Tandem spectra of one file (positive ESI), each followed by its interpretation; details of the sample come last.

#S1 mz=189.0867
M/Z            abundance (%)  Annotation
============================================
56.050         18             C3H6N+
58.066         10             C3H8N+
70.065         6              C4H8N+
72.081         11             C4H10N+
84.044         4
102.055        100            C4H8NO2+ (C3H5NO2 lost)
114.055        5              C5H8NO2+ (C2H5NO2 lost)
118.086        5              C5H12NO2+ (C2HNO2 lost)
130.074        3
132.065        7              C5H10NO3+ (C2H3NO lost)
143.081        7              C6H11N2O2+ (CH2O2 lost)
189.087        14             precursor
-> Ion formula C7H13N2O4+; adduct and structure open. Class: Carboxylic acids and derivatives. Possibly formed in the source. (p = 1.00). Elutes at 0.3 min.

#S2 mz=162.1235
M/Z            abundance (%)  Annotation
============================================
57.034         4
69.034         11             C4H5O+ (C2H11N3O lost)
70.065         100            C4H8N+ (C2H8N2O2 lost)
71.049         4              C4H7O+ (C2H9N3O lost)
73.029         5              C3H5O2+ (C3H11N3 lost)
83.013         5              C4H3O2+ (C2H13N3 lost)
83.049         6              C5H7O+ (CH9N3O lost)
84.960         12
85.028         11             C4H5O2+ (C2H11N3 lost)
85.065         5              C5H9O+ (CH7N3O lost)
87.044         3
97.028         3
99.044         9
105.033        5
112.087        20             C5H10N3+ (CH6O2 lost)
117.055        13
120.081        4
127.039        3
130.097        8              C5H12N3O+ (CH4O lost)
134.081        3
144.065        3
144.113        8              C6H14N3O+ (H2O lost)
-> Ion C6H16N3O2+, likely [M+H]+ of C6H15N3O2; structure open. (p = 0.92). Elutes at 0.4 min.

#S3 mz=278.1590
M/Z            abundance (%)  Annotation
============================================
86.060         15             C4H8NO+
86.096         11             C5H12N+
97.065         72             C6H9O+
98.060         13             C5H8NO+
104.071        51             C4H10NO2+
115.075        41             C6H11O2+
122.081        74             C4H12NO3+
128.071        23             C6H10NO2+
132.066        13             C5H10NO3+
134.081        23             C5H12NO3+
139.075        66             C8H11O2+
146.081        81             C6H12NO3+
158.081        12             C7H12NO3+
176.081        32
184.097        13             C9H14NO3+ (C3H10O3 lost)
202.107        23             C9H16NO4+ (C3H8O2 lost)
214.144        34             C11H20NO3+ (CH2O2 + H2O lost)
232.072        22
237.074        12
242.138        99             C12H20NO4+ (2 H2O lost)
260.149        100            C12H22NO5+ (H2O lost)
278.159        67             precursor
-> Ion C12H24NO6+, likely [M+H]+ of C12H23NO6; structure open. (p = 0.79). Elutes at 0.4 min.
Candidates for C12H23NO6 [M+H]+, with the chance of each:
  O=C(O)CCCCCN1CC(O)C(O)C(O)C1CO, p=48%
  not listed, p=52%

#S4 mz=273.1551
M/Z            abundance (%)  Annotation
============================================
70.065         93             C4H8N+
72.081         12             C4H10N+
96.044         15             C5H6NO+
99.044         23             C5H7O2+
112.087        51             C5H10N3+
114.102        17             C5H12N3+
116.071        12             C5H10NO2+
135.092        76             C8H11N2+
137.060        25             C8H9O2+
137.107        18             C8H13N2+
138.091        94             C8H12NO+
147.044        14             C9H7O2+
158.092        16             C6H12N3O2+
175.119        19             C6H15N4O2+ (C5H6O2 lost)
180.113        46             C9H14N3O+ (C2H7NO3 lost)
181.097        29             C9H13N2O2+ (C2H8N2O2 lost)
196.097        20             C10H14NO3+ (CH7N3O lost)
197.140        84             C9H17N4O+ (C2H4O3 lost)
211.155        11             C10H19N4O+ (CH2O3 lost)
241.129        100            C10H17N4O3+ (CH4O lost)
255.146        15             C11H19N4O3+ (H2O lost)
273.155        83             precursor
-> Ion C11H21N4O4+, likely [M+H]+ of C11H20N4O4; structure open. Class: Carboxylic acids and derivatives. (p = 0.79). Elutes at 0.4 min.

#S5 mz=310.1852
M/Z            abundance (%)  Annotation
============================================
69.070         6              C5H9+
73.029         31             C3H5O2+
87.045         5              C4H7O2+
89.060         40             C4H9O2+
104.071        5              C4H10NO2+
122.081        7              C4H12NO3+
128.071        5              C6H10NO2+
133.086        21             C6H13O3+
135.081        4              C9H11O+
142.086        7              C7H12NO2+
146.081        16             C6H12NO3+
153.091        16             C9H13O2+
177.113        4
178.062        4
184.097        4
238.144        4              C13H20NO3+ (H8O4 lost)
256.154        100            C13H22NO4+ (3 H2O lost)
257.159        5
273.153        5
274.165        7              C13H24NO5+ (2 H2O lost)
283.176        4              C12H27O7+ (HCN lost)
292.175        7              C13H26NO6+ (H2O lost)
-> Ion formula probably C13H28NO7+. (p = 0.58). Elutes at 0.4 min.

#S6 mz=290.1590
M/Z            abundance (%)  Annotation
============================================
70.065         12             C4H8N+
95.049         5              C6H7O+
104.070        32             C4H10NO2+
122.081        13             C4H12NO3+
127.075        16             C7H11O2+
132.066        22             C5H10NO3+
134.081        6              C5H12NO3+
146.081        13             C6H12NO3+
151.075        12             C9H11O2+
158.081        16             C7H12NO3+
161.012        6
167.071        6
174.076        6              C7H12NO4+
182.081        7
198.112        5              C10H16NO3+ (C3H8O3 lost)
200.092        14             C9H14NO4+ (C4H10O2 lost)
206.118        6              C12H16NO2+ (CH8O4 lost)
218.102        32             C9H16NO5+ (C4H8O lost)
236.128        5              C13H18NO3+ (3 H2O lost)
254.138        24             C13H20NO4+ (2 H2O lost)
272.149        81             C13H22NO5+ (H2O lost)
290.159        100            precursor
-> Ion formula probably C13H24NO6+. (p = 0.69). Elutes at 0.4 min.

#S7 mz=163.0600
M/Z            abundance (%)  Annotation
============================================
56.965         27
57.034         26             C3H5O+
69.034         79             C4H5O+ (C2H6O4 lost)
71.049         30             C4H7O+ (C2H4O4 lost)
73.029         29             C3H5O2+ (C3H6O3 lost)
81.034         16             C5H5O+ (CH6O4 lost)
83.013         37             C4H3O2+ (C2H8O3 lost)
83.049         38             C5H7O+ (CH4O4 lost)
84.960         16
85.028         74             C4H5O2+ (C2H6O3 lost)
87.044         22             C4H7O2+ (C2H4O3 lost)
97.967         19
98.975         32
99.044         68             C5H7O2+ (CH2O2 + H2O lost)
105.033        47
115.978        18
116.986        35
117.055        100            C5H9O3+ (CH2O2 lost)
127.039        19             C6H7O3+ (2 H2O lost)
127.075        31
131.049        17
134.997        23
-> Ion formula C6H11O5+; adduct and structure open. (p = 1.00). Elutes at 0.4 min.

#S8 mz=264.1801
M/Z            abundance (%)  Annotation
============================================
71.049         10             C4H7O+
73.029         12             C3H5O2+
83.049         22             C5H7O+
85.065         12             C5H9O+
87.044         100            C4H7O2+
95.086         12             C7H11+
99.044         21             C5H7O2+
101.060        56             C5H9O2+
104.071        22             C4H10NO2+
111.081        23             C7H11O+
113.096        20             C7H13O+
122.081        38             C4H12NO3+
123.081        10             C8H11O+
165.091        44             C10H13O2+ (C2H13NO3 lost)
167.070        27
183.102        68             C10H15O3+ (C2H11NO2 lost)
188.128        31             C9H18NO3+ (C3H8O2 lost)
200.128        28             C10H18NO3+ (C2H8O2 lost)
201.112        27             C10H17O4+ (C2H9NO lost)
228.123        20
234.050        25
246.133        30
-> Ion formula probably C12H26NO5+. (p = 0.60). Elutes at 0.4 min.

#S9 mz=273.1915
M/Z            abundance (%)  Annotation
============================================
60.056         29
70.065         23             C4H8N+
72.081         9              C4H10N+
97.076         3              C5H9N2+
112.087        7              C5H10N3+
114.102        17             C5H12N3+
116.070        5              C5H10NO2+
127.076        3              C7H11O2+
130.097        18             C5H12N3O+
138.091        2
158.092        11             C6H12N3O2+
168.138        61             C10H18NO+
169.141        3
170.154        24             C10H20NO+
173.012        4
214.144        19             C11H20NO3+ (CH5N3 lost)
229.202        3              C11H25N4O+ (CO2 lost)
238.155        8              C12H20N3O2+ (H2O + NH3 lost)
239.138        3
241.130        2
256.166        11             C12H22N3O3+ (NH3 lost)
273.192        100            precursor
-> Ion C12H25N4O3+, likely [M+H]+ of C12H24N4O3; structure open. Class: Carboxylic acids and derivatives. (p = 0.96). Elutes at 0.5 min.

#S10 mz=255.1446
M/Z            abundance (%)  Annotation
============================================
70.065         21             C4H8N+
84.960         5
87.044         61             C4H7O2+
89.060         22
98.060         13             C5H8NO+
110.060        13             C6H8NO+
113.071        10             C5H9N2O+
124.076        5              C7H10NO+
131.070        8              C6H11O3+
133.086        12
149.107        5              C9H13N2+
150.092        11             C9H12NO+
152.107        17             C9H14NO+
193.097        36             C10H13N2O2+ (CH6N2O lost)
195.113        33             C10H15N2O2+ (CH4N2O lost)
196.097        52             C10H14NO3+ (CH5N3 lost)
232.928        9
237.074        6
237.134        9              C11H17N4O2+ (H2O lost)
238.119        7              C11H16N3O3+ (NH3 lost)
239.150        9
255.145        100            precursor
-> Ion C11H19N4O3+, likely [M+H]+ of C11H18N4O3; structure open. (p = 0.75). Elutes at 0.5 min.

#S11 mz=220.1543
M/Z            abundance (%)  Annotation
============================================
87.044         8              C4H7O2+
116.107        4
121.065        6              C8H9O+ (C2H13NO3 lost)
124.112        4
125.060        4
128.107        10             C7H14NO+ (C3H8O3 lost)
136.112        4              C9H14N+ (CH8O4 lost)
139.075        3
143.070        6              C7H11O3+ (C3H11NO lost)
149.060        5
154.123        14             C9H16NO+ (CH6O3 lost)
167.070        6
184.133        6              C10H18NO2+ (2 H2O lost)
185.081        22
202.144        100            C10H20NO3+ (H2O lost)
203.091        4
203.147        6
-> Ion C10H22NO4+, likely [M+H]+ of C10H21NO4; structure open. (p = 0.98). Elutes at 0.7 min.
Candidates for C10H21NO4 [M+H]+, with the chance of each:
  Miglustat, CCCCN1CC(O)C(O)C(O)C1CO, p=12%
  not listed, p=88%

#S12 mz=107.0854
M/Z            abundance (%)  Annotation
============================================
65.039         9              C5H5+ (C3H6 lost)
67.055         7              C5H7+ (C3H4 lost)
79.054         75             C6H7+ (C2H4 lost)
91.054         100            C7H7+ (CH4 lost)
92.062         3
95.049         6
105.070        40
107.085        80             precursor
-> Ion formula C8H11+; adduct and structure open. (p = 1.00). Elutes at 0.9 min.

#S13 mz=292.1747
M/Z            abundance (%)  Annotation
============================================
69.070         7              C5H9+
83.085         11             C6H11+
86.060         5              C4H8NO+
93.070         16             C7H9+
104.071        7              C4H10NO2+
111.080        18             C7H11O+
114.055        7              C5H8NO2+
129.091        15             C7H13O2+
132.065        56             C5H10NO3+
142.086        8              C7H12NO2+
146.081        49             C6H12NO3+
153.091        15             C9H13O2+
158.081        9              C7H12NO3+
160.061        90             C6H10NO4+
160.097        7              C7H14NO3+
183.099        8
238.144        7              C13H20NO3+ (3 H2O lost)
256.154        82             C13H22NO4+ (2 H2O lost)
257.157        5
274.164        100            C13H24NO5+ (H2O lost)
275.169        6
292.177        10             precursor
-> Ion C13H26NO6+, likely [M+H]+ of C13H25NO6; structure open. (p = 0.91). Elutes at 0.9 min.

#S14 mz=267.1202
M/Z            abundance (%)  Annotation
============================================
73.029         54             C3H5O2+
74.060         3
89.060         57             C4H9O2+
133.086        26             C6H13O3+
195.123        3              C8H19O5+ (C4HNa lost)
239.149        8
267.120        100            precursor
-> Ion formula C12H20NaO5+; adduct and structure open. This ion alone may not settle the call. (p = 0.95). Elutes at 1.0 min.

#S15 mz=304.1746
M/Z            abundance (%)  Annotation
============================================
99.044         7              C5H7O2+
104.071        9              C4H10NO2+
122.081        100            C4H12NO3+
123.081        6              C8H11O+
125.060        10             C7H9O2+
137.096        8              C9H13O+
165.091        33             C10H13O2+
183.102        80             C10H15O3+
184.105        6
228.123        7              C11H18NO4+ (C3H8O2 lost)
-> Ion C14H26NO6+, likely [M+H]+ of C14H25NO6; structure open. (p = 0.95). Elutes at 1.0 min.

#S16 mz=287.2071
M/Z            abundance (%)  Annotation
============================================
60.056         31
70.065         23             C4H8N+
72.081         10             C4H10N+
87.079         2
97.076         3              C5H9N2+
112.087        7              C5H10N3+
114.103        16             C5H12N3+
116.071        5              C5H10NO2+
130.098        20             C5H12N3O+
158.092        11             C6H12N3O2+
182.154        61             C11H20NO+
183.158        3
184.170        25             C11H22NO+
208.181        2
226.191        2
228.159        18             C12H22NO3+ (CH5N3 lost)
243.218        3              C12H27N4O+ (CO2 lost)
252.171        7              C13H22N3O2+ (H2O + NH3 lost)
253.154        3
270.181        12             C13H24N3O3+ (NH3 lost)
287.207        100            precursor
-> Ion C13H27N4O3+, likely [M+H]+ of C13H26N4O3; structure open. Class: Carboxylic acids and derivatives. (p = 0.99). Elutes at 1.0 min.

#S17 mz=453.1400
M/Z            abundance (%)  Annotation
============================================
85.029         13             C4H5O2+
123.044        54             C7H7O2+
127.039        3
139.039        100            C7H7O3+
147.044        11             C9H7O2+
165.055        24             C9H9O3+
291.087        18             C15H15O6+
-> Ion C21H25O11+, likely [M+H]+ of C21H24O11; structure open. Class: Flavonoids. (p = 0.98). Elutes at 1.1 min.
Candidates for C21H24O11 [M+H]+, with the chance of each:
  Catechin 7-O-glucopyranoside, OCC1OC(Oc2cc(O)c3c(c2)OC(c2ccc(O)c(O)c2)C(O)C3)C(O)C(O)C1O, p=50%
  Catechin-5-O-glucoside, OCC1OC(Oc2cc(O)cc3c2CC(O)C(c2ccc(O)c(O)c2)O3)C(O)C(O)C1O, p=17%
  Catechin 4'-O-glucopyranoside, OCC1OC(Oc2ccc(C3Oc4cc(O)cc(O)c4CC3O)cc2O)C(O)C(O)C1O, p=7%
  Catechin 3'-glucoside, OCC1OC(Oc2cc(C3Oc4cc(O)cc(O)c4CC3O)ccc2O)C(O)C(O)C1O, p=5%
  not listed, p=21%

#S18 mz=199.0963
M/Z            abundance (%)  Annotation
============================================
74.097         20
85.028         15             C4H5O2+
91.054         8              C7H7+
93.070         25             C7H9+
95.049         43             C6H7O+
99.044         23             C5H7O2+
100.076        7
107.086        9              C8H11+ (C2H4O4 lost)
111.080        13             C7H11O+ (C3H4O3 lost)
121.065        23             C8H9O+ (C2H6O3 lost)
125.003        10
128.951        20
135.080        20             C9H11O+ (CH2O2 + H2O lost)
139.075        20             C8H11O2+ (C2H4O2 lost)
146.961        16
153.091        17             C9H13O2+ (CH2O2 lost)
155.071        12             C8H11O3+ (C2H4O lost)
163.076        15             C10H11O2+ (2 H2O lost)
166.063        9
176.982        8
181.086        100            C10H13O3+ (H2O lost)
199.096        10             precursor
-> Ion C10H15O4+, likely [M+H]+ of C10H14O4; structure open. (p = 0.87). Elutes at 1.3 min.

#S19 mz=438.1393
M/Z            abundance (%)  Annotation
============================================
123.044        61             C7H7O2+
139.039        29             C7H7O3+
151.039        13             C8H7O3+
159.044        6              C10H7O2+
163.039        12             C9H7O3+
167.070        3
177.055        7              C10H9O3+
187.039        7              C11H7O3+
243.065        3
271.060        3
289.070        100            C15H13O6+
290.073        6
-> Ion C20H24NO10+, likely [M+NH4]+ of C20H20O10; structure open. Class: Flavonoids. (p = 0.99). Elutes at 1.4 min.

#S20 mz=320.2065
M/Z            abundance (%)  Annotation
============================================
93.070         10             C7H9+
95.049         87             C6H7O+
99.044         27             C5H7O2+
104.071        53             C4H10NO2+
107.086        9              C8H11+
109.065        11             C7H9O+
111.080        71             C7H11O+
122.081        76             C4H12NO3+
127.111        12             C8H15O+
137.059        9              C8H9O2+
139.039        15             C7H7O3+
141.091        12             C8H13O2+
163.111        10             C11H15O+
179.106        10
181.122        57
221.118        27             C13H17O3+ (C2H13NO3 lost)
225.007        10
231.053        10
239.128        15             C13H19O4+ (C2H11NO2 lost)
257.138        12             C13H21O5+ (C2H9NO lost)
302.196        33             C15H28NO5+ (H2O lost)
320.207        100            precursor
-> Ion formula probably C15H30NO6+. (p = 0.60). Elutes at 1.5 min.

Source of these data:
Source given for the study: environmental samples
MS platform: Q Exactive
Preparation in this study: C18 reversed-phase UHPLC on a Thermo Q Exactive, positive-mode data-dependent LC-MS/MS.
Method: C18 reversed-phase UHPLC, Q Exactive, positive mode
Dataset: EMP 500 Metabolomics
Accession: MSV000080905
